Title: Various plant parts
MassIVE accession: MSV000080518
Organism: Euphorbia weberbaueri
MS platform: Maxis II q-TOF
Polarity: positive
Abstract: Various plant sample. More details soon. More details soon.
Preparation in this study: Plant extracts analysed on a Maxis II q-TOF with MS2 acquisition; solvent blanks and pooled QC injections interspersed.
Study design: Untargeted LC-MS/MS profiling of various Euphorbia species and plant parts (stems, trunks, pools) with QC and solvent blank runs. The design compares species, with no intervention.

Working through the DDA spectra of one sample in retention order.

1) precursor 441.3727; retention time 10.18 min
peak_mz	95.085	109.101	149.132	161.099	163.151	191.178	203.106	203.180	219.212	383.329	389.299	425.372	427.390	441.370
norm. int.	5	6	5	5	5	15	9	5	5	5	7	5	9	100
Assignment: Ion formula C30H49O2+; adduct and structure open.
Annotated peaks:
  95.085 C7H11+
  109.101 C8H13+
  149.132 C11H17+
  191.178 C14H23+
  203.106 C13H15O2+
  203.180 C15H23+
  219.212 C16H27+
  383.329 C27H43O+
  441.370 precursor

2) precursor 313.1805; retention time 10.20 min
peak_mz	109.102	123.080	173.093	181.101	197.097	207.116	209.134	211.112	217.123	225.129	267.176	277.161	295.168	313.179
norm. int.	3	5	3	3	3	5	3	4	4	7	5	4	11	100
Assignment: Tentative composition C20H25O3+.
Annotated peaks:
  109.102 C8H13+
  123.080 C8H11O+
  181.101 C14H13+
  197.097 C14H13O+
  207.116 C16H15+
  209.134 C16H17+
  211.112 C15H15O+
  217.123 C14H17O2+
  225.129 C16H17O+
  267.176 C19H23O+
  277.161 C20H21O+
  295.168 C20H23O2+
  313.179 precursor

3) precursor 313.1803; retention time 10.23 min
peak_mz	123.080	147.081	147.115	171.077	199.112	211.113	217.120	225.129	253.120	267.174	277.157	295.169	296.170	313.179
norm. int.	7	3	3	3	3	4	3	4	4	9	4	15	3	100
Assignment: Tentative composition C20H25O3+.
Annotated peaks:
  123.080 C8H11O+
  147.081 C10H11O+
  147.115 C11H15+
  199.112 C14H15O+
  211.113 C15H15O+
  217.120 C14H17O2+
  225.129 C16H17O+
  253.120 C17H17O2+
  267.174 C19H23O+
  277.157 C20H21O+
  295.169 C20H23O2+
  313.179 precursor

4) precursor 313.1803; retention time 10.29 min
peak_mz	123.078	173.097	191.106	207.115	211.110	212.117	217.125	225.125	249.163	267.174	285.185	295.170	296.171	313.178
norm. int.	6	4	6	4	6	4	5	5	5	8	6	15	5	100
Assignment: Ion formula C20H25O3+; adduct and structure open.
Annotated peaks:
  173.097 C12H13O+
  191.106 C12H15O2+
  207.115 C16H15+
  211.110 C15H15O+
  225.125 C16H17O+
  249.163 C19H21+
  267.174 C19H23O+
  285.185 C19H25O2+
  295.170 C20H23O2+
  313.178 precursor

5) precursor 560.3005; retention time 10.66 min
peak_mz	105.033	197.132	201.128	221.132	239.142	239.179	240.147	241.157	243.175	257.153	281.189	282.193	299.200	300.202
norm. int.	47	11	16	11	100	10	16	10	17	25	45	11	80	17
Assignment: Ion C34H42NO6+, likely [M+NH4]+ of C34H38O6; structure open.
Annotated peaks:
  105.033 C7H5O+
  197.132 C15H17+
  201.128 C14H17O+
  221.132 C17H17+
  239.142 C17H19O+
  239.179 C18H23+
  241.157 C17H21O+
  243.175 C17H23O+
  257.153 C17H21O2+
  281.189 C20H25O+
  299.200 C20H27O2+

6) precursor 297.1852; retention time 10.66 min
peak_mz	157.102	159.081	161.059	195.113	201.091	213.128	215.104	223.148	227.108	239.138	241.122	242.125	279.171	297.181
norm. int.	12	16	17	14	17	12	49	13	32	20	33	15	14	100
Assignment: Tentative composition C20H25O2+.
Annotated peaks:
  157.102 C12H13+
  159.081 C11H11O+
  161.059 C10H9O2+
  201.091 C13H13O2+
  213.128 C15H17O+
  215.104 C14H15O2+
  223.148 C17H19+
  227.108 C15H15O2+
  241.122 C16H17O2+
  279.171 C20H23O+
  297.181 precursor

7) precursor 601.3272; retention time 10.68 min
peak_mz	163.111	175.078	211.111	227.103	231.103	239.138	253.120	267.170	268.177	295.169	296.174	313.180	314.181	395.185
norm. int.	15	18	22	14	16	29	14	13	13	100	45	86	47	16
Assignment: Ion formula C36H45N2O6+; adduct and structure open. This ion alone may not settle the call.
Annotated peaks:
  163.111 C11H15O+
  211.111 C15H15O+
  227.103 C10H15N2O4+
  231.103 C14H15O3+
  239.138 C12H19N2O3+
  267.170 C14H23N2O3+
  268.177 C11H26NO6+
  295.169 C20H23O2+
  313.180 C20H25O3+
  395.185 C24H27O5+

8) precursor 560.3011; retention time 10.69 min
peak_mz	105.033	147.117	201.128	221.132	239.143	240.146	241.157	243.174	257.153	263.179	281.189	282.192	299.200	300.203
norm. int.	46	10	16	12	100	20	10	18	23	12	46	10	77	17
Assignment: Ion C34H42NO6+, likely [M+NH4]+ of C34H38O6; structure open.
Annotated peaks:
  105.033 C7H5O+
  147.117 C11H15+
  201.128 C14H17O+
  221.132 C17H17+
  239.143 C17H19O+
  241.157 C17H21O+
  243.174 C17H23O+
  257.153 C17H21O2+
  263.179 C20H23+
  281.189 C20H25O+
  299.200 C20H27O2+

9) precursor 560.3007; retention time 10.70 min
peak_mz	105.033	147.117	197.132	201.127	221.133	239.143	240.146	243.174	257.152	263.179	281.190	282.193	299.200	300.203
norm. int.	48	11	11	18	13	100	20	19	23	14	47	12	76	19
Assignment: Ion C34H42NO6+, likely [M+NH4]+ of C34H38O6; structure open.
Annotated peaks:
  105.033 C7H5O+
  147.117 C11H15+
  197.132 C15H17+
  201.127 C14H17O+
  221.133 C17H17+
  239.143 C17H19O+
  243.174 C17H23O+
  257.152 C17H21O2+
  263.179 C20H23+
  281.190 C20H25O+
  299.200 C20H27O2+

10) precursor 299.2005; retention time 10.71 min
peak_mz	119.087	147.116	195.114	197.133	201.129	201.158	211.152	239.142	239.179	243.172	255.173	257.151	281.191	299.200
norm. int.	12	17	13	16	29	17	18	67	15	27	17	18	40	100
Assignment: Ion formula C20H27O2+; adduct and structure open.
Annotated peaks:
  119.087 C9H11+
  147.116 C11H15+
  197.133 C15H17+
  201.129 C14H17O+
  239.142 C17H19O+
  239.179 C18H23+
  243.172 C17H23O+
  255.173 C18H23O+
  257.151 C17H21O2+
  281.191 C20H25O+
  299.200 precursor

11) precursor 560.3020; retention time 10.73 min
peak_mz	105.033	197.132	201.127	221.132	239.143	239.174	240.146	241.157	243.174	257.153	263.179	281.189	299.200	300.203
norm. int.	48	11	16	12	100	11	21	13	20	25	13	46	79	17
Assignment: Ion C34H42NO6+, likely [M+NH4]+ of C34H38O6; structure open.
Annotated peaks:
  105.033 C7H5O+
  197.132 C15H17+
  201.127 C14H17O+
  221.132 C17H17+
  239.143 C17H19O+
  241.157 C17H21O+
  243.174 C17H23O+
  257.153 C17H21O2+
  263.179 C20H23+
  281.189 C20H25O+
  299.200 C20H27O2+

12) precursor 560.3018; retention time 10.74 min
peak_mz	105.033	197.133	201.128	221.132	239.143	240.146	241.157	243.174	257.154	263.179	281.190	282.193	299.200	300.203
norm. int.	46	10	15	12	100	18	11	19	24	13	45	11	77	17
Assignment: Ion C34H42NO6+, likely [M+NH4]+ of C34H38O6; structure open.
Annotated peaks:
  105.033 C7H5O+
  197.133 C15H17+
  201.128 C14H17O+
  221.132 C17H17+
  239.143 C17H19O+
  241.157 C17H21O+
  243.174 C17H23O+
  257.154 C17H21O2+
  263.179 C20H23+
  281.190 C20H25O+
  299.200 C20H27O2+

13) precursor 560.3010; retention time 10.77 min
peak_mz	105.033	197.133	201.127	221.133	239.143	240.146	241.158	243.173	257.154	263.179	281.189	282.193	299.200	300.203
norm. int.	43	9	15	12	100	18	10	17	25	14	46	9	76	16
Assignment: Ion C34H42NO6+, likely [M+NH4]+ of C34H38O6; structure open.
Annotated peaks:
  105.033 C7H5O+
  197.133 C15H17+
  201.127 C14H17O+
  221.133 C17H17+
  239.143 C17H19O+
  241.158 C17H21O+
  243.173 C17H23O+
  257.154 C17H21O2+
  263.179 C20H23+
  281.189 C20H25O+
  299.200 C20H27O2+

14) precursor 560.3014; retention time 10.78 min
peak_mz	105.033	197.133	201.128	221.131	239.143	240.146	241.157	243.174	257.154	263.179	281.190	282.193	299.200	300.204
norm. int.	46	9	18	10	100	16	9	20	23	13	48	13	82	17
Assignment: Ion C34H42NO6+, likely [M+NH4]+ of C34H38O6; structure open.
Annotated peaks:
  105.033 C7H5O+
  197.133 C15H17+
  201.128 C14H17O+
  221.131 C17H17+
  239.143 C17H19O+
  241.157 C17H21O+
  243.174 C17H23O+
  257.154 C17H21O2+
  263.179 C20H23+
  281.190 C20H25O+
  299.200 C20H27O2+

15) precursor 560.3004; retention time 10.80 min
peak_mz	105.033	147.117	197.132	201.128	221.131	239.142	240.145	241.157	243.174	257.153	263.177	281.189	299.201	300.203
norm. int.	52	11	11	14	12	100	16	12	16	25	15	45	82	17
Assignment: Ion C34H42NO6+, likely [M+NH4]+ of C34H38O6; structure open.
Annotated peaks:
  105.033 C7H5O+
  147.117 C11H15+
  197.132 C15H17+
  201.128 C14H17O+
  221.131 C17H17+
  239.142 C17H19O+
  241.157 C17H21O+
  243.174 C17H23O+
  257.153 C17H21O2+
  263.177 C20H23+
  281.189 C20H25O+
  299.201 C20H27O2+

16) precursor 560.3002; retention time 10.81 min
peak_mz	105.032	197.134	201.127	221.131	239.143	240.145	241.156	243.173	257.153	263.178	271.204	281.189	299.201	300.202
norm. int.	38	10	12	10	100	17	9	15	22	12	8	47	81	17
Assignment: Ion C34H42NO6+, likely [M+NH4]+ of C34H38O6; structure open.
Annotated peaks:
  105.032 C7H5O+
  197.134 C15H17+
  201.127 C14H17O+
  221.131 C17H17+
  239.143 C17H19O+
  241.156 C17H21O+
  243.173 C17H23O+
  257.153 C17H21O2+
  263.178 C20H23+
  271.204 C19H27O+
  281.189 C20H25O+
  299.201 C20H27O2+

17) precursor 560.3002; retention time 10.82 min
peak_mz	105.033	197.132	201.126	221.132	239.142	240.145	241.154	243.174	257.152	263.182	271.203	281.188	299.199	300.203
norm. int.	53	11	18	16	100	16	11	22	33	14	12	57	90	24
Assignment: Ion C34H42NO6+, likely [M+NH4]+ of C34H38O6; structure open.
Annotated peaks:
  105.033 C7H5O+
  197.132 C15H17+
  201.126 C14H17O+
  221.132 C17H17+
  239.142 C17H19O+
  243.174 C17H23O+
  257.152 C17H21O2+
  263.182 C13H27O5+
  271.203 C19H27O+
  281.188 C20H25O+
  299.199 C20H27O2+

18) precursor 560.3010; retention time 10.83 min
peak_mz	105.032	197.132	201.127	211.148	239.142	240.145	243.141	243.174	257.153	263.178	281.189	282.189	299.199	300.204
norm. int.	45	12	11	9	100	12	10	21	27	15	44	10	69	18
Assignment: Ion C34H42NO6+, likely [M+NH4]+ of C34H38O6; structure open.
Annotated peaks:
  105.032 C7H5O+
  197.132 C15H17+
  201.127 C14H17O+
  211.148 C16H19+
  239.142 C17H19O+
  243.174 C17H23O+
  257.153 C17H21O2+
  263.178 C20H23+
  281.189 C20H25O+
  282.189 C12H28NO6+
  299.199 C20H27O2+

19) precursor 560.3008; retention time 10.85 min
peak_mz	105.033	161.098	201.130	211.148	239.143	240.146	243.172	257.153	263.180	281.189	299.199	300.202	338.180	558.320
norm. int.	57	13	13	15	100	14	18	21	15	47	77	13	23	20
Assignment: Ion C34H42NO6+, likely [M+NH4]+ of C34H38O6; structure open.
Annotated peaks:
  105.033 C7H5O+
  211.148 C16H19+
  239.143 C17H19O+
  243.172 C17H23O+
  257.153 C17H21O2+
  263.180 C20H23+
  281.189 C20H25O+
  299.199 C20H27O2+

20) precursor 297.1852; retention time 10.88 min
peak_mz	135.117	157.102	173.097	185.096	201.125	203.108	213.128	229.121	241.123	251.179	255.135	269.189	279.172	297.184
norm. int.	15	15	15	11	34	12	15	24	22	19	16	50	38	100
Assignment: Ion formula C20H25O2+; adduct and structure open.
Annotated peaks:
  135.117 C10H15+
  157.102 C12H13+
  173.097 C12H13O+
  185.096 C13H13O+
  201.125 C14H17O+
  203.108 C13H15O2+
  213.128 C15H17O+
  229.121 C15H17O2+
  241.123 C16H17O2+
  251.179 C19H23+
  255.135 C17H19O2+
  269.189 C19H25O+
  279.172 C20H23O+
  297.184 precursor
